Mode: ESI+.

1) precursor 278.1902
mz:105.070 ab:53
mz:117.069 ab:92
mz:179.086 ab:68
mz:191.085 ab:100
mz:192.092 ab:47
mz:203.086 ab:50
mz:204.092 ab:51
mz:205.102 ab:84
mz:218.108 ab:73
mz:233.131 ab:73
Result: The ion is C20H24N+. Class: Dibenzocycloheptenes. (p = 1.00). tR 86 s.
Assigned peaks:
  m/z 105.070 C8H9+ loss of C12H15N
  m/z 117.069 C9H9+ loss of C11H15N
  m/z 179.086 C14H11+ loss of C6H13N
  m/z 191.085 C15H11+ loss of C5H13N
  m/z 192.092 C15H12+•
  m/z 205.102 C16H13+ loss of C4H11N
  m/z 218.108 C17H14+•
  m/z 233.131 C18H17+ loss of C2H7N

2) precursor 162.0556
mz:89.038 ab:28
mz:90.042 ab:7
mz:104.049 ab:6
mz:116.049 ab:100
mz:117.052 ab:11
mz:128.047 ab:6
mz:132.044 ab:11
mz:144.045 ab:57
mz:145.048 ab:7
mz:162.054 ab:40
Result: C9H8NO2+; most likely C9H7NO2 as [M+H]+. No structure assigned. Class: Quinolines and derivatives. (p = 0.96). tR 154 s.
Assigned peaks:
  m/z 89.038 C7H5+ loss of C2H3NO2
  m/z 104.049 C7H6N+ loss of C2H2O2
  m/z 116.049 C8H6N+ loss of CH2O2
  m/z 132.044 C8H6NO+ loss of CH2O
  m/z 144.045 C9H6NO+ loss of H2O
  m/z 162.054 C9H8NO2+ precursor

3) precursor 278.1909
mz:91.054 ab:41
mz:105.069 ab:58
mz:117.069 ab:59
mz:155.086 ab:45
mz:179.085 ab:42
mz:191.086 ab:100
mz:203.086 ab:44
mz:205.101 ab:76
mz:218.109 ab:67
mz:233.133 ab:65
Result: The ion is C20H24N+. Class: Dibenzocycloheptenes. (p = 1.00). tR 303 s.
Assigned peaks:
  m/z 91.054 C7H7+ loss of C13H17N
  m/z 117.069 C9H9+ loss of C11H15N
  m/z 155.086 C12H11+ loss of C8H13N
  m/z 179.085 C14H11+ loss of C6H13N
  m/z 191.086 C15H11+ loss of C5H13N
  m/z 205.101 C16H13+ loss of C4H11N
  m/z 218.109 C17H14+•
  m/z 233.133 C18H17+ loss of C2H7N

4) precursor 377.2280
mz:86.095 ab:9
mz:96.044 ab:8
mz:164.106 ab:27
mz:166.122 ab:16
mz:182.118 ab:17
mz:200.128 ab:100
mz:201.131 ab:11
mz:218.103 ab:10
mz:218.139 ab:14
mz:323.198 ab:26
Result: C17H33N2O7+; most likely C17H32N2O7 as [M+H]+. No structure assigned. (p = 0.80). tR 139 s.
Assigned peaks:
  m/z 96.044 C5H6NO+
  m/z 164.106 C10H14NO+
  m/z 166.122 C10H16NO+
  m/z 182.118 C10H16NO2+ loss of C7H17NO5
  m/z 200.128 C10H18NO3+ loss of C7H15NO4
  m/z 218.103 C9H16NO5+ loss of C8H17NO2
  m/z 218.139 C10H20NO4+ loss of C7H13NO3
  m/z 323.198 C17H27N2O4+ loss of 3 H2O

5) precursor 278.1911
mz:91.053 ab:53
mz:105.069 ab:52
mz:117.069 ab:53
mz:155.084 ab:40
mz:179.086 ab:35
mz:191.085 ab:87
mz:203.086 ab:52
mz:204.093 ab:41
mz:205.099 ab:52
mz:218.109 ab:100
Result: The ion is C20H24N+. Class: Dibenzocycloheptenes. (p = 1.00). tR 226 s.
Assigned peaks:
  m/z 105.069 C8H9+ loss of C12H15N
  m/z 117.069 C9H9+ loss of C11H15N
  m/z 179.086 C14H11+ loss of C6H13N
  m/z 191.085 C15H11+ loss of C5H13N
  m/z 204.093 C16H12+•
  m/z 218.109 C17H14+•

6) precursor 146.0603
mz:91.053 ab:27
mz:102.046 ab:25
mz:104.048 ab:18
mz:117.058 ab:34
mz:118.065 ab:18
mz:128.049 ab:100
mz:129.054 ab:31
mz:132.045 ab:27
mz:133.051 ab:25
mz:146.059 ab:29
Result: The ion is C9H8NO+. (p = 0.99). tR 154 s.
Assigned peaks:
  m/z 102.046 C8H6+•
  m/z 117.058 C8H7N+•
  m/z 118.065 C8H8N+ loss of CO
  m/z 128.049 C9H6N+ loss of H2O
  m/z 132.045 C8H6NO+ loss of CH2
  m/z 133.051 C8H7NO+•
  m/z 146.059 C9H8NO+ precursor

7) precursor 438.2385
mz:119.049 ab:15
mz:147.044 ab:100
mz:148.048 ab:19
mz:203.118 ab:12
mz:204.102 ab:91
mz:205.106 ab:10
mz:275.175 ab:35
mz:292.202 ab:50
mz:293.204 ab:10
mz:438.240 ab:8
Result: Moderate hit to Dicoumaroyl Spermidine, O=C(C=Cc1ccc(O)cc1)NCCCCNCCCNC(=O)C=Cc1ccc(O)cc1; C25H31N3O4 as [M+H]+. The formula is firmer than the structure. Compound class: Benzenoids > Benzene and substituted derivatives. tR 199 s.
Assigned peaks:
  m/z 119.049 C8H7O+
  m/z 147.044 C9H7O2+
  m/z 203.118 C12H15N2O+
  m/z 204.102 C12H14NO2+
  m/z 275.175 C16H23N2O2+ loss of C9H9NO2
  m/z 292.202 C16H26N3O2+ loss of C9H6O2
  m/z 438.240 C25H32N3O4+ precursor

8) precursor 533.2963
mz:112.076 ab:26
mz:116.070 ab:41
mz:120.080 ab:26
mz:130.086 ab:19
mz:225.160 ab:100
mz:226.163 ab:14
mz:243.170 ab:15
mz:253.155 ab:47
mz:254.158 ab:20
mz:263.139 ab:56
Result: C27H41N4O7+; most likely C27H40N4O7 as [M+H]+. No structure assigned. (p = 0.91). tR 206 s.
Assigned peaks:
  m/z 112.076 C6H10NO+
  m/z 116.070 C5H10NO2+
  m/z 120.080 C8H10N+
  m/z 130.086 C6H12NO2+
  m/z 225.160 C12H21N2O2+
  m/z 243.170 C12H23N2O3+
  m/z 253.155 C13H21N2O3+
  m/z 263.139 C14H19N2O3+

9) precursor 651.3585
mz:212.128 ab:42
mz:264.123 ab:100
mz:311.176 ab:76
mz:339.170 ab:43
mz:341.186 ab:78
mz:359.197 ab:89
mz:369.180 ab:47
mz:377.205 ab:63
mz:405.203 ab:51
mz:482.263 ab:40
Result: C32H51N4O10+; most likely C32H50N4O10 as [M+H]+. No structure assigned. Class: Carboxylic acids and derivatives. (p = 0.91). tR 228 s.
Structure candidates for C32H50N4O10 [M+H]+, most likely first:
  CC(C)CC(NC(=O)C(Cc1ccccc1)NCC(=O)C(O)C(O)C(O)CO)C(=O)NC(CC(C)C)C(=O)N1CCCC1C(=O)O (in silico), p=0.18
  something else, p=0.82
Assigned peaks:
  m/z 212.128 C11H18NO3+
  m/z 264.123 C14H18NO4+
  m/z 311.176 C19H23N2O2+
  m/z 339.170 C20H23N2O3+
  m/z 341.186 C20H25N2O3+
  m/z 359.197 C20H27N2O4+
  m/z 369.180 C21H25N2O4+
  m/z 377.205 C20H29N2O5+
  m/z 405.203 C21H29N2O6+

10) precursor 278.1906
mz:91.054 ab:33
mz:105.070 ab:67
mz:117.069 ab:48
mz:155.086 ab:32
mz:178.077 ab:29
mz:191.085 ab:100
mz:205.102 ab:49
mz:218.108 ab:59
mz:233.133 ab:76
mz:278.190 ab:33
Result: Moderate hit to Amitriptyline, CN(C)CCC=C1c2ccccc2CCc2ccccc21; C20H23N as [M+H]+. The formula is firmer than the structure. Belongs to Dibenzocycloheptenes. tR 46 s.
Assigned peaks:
  m/z 91.054 C7H7+ loss of C13H17N
  m/z 105.070 C8H9+ loss of C12H15N
  m/z 117.069 C9H9+ loss of C11H15N
  m/z 155.086 C12H11+ loss of C8H13N
  m/z 178.077 C14H10+•
  m/z 191.085 C15H11+ loss of C5H13N
  m/z 205.102 C16H13+ loss of C4H11N
  m/z 218.108 C17H14+•
  m/z 233.133 C18H17+ loss of C2H7N
  m/z 278.190 C20H24N+ precursor

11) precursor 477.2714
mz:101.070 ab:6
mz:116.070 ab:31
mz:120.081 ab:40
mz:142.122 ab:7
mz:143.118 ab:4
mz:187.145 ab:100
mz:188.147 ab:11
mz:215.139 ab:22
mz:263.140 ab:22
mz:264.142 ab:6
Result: C24H37N4O6+; most likely C24H36N4O6 as [M+H]+. No structure assigned. Class: Polypeptides. (p = 0.99). tR 207 s.
Structure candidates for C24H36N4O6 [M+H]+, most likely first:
  CCC(C)C(NC(=O)C(N)C(C)O)C(=O)NC(Cc1ccccc1)C(=O)N1CCCC1C(=O)O (in silico), p=0.13
  CC(C)CC(NC(=O)C(N)C(C)O)C(=O)NC(Cc1ccccc1)C(=O)N1CCCC1C(=O)O (in silico), p=0.08
  something else, p=0.79
Assigned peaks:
  m/z 101.070 C4H9N2O+
  m/z 116.070 C5H10NO2+
  m/z 120.081 C8H10N+
  m/z 142.122 C8H16NO+
  m/z 143.118 C7H15N2O+
  m/z 187.145 C9H19N2O2+
  m/z 215.139 C10H19N2O3+
  m/z 263.140 C14H19N2O3+

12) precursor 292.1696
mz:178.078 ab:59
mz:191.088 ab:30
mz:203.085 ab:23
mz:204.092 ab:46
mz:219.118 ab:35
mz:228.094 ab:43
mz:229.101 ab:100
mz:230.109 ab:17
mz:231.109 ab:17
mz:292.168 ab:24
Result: The ion is C20H22NO+. (p = 0.95). tR 244 s.
Assigned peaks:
  m/z 178.078 C14H10+•
  m/z 203.085 C16H11+ loss of C4H11NO
  m/z 204.092 C16H12+•
  m/z 219.118 C17H15+ loss of C3H7NO
  m/z 229.101 C18H13+ loss of C2H9NO
  m/z 230.109 C18H14+•
  m/z 292.168 C20H22NO+ precursor

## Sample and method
Organism: Mus musculus
MS platform: maXis
Run details: treatment: HMO in drinking water; treatment stage: Treatment; time: day of treatment: d2; method: C18 reverse phase, positive ESI LC-MS/MS; material: feces
MassIVE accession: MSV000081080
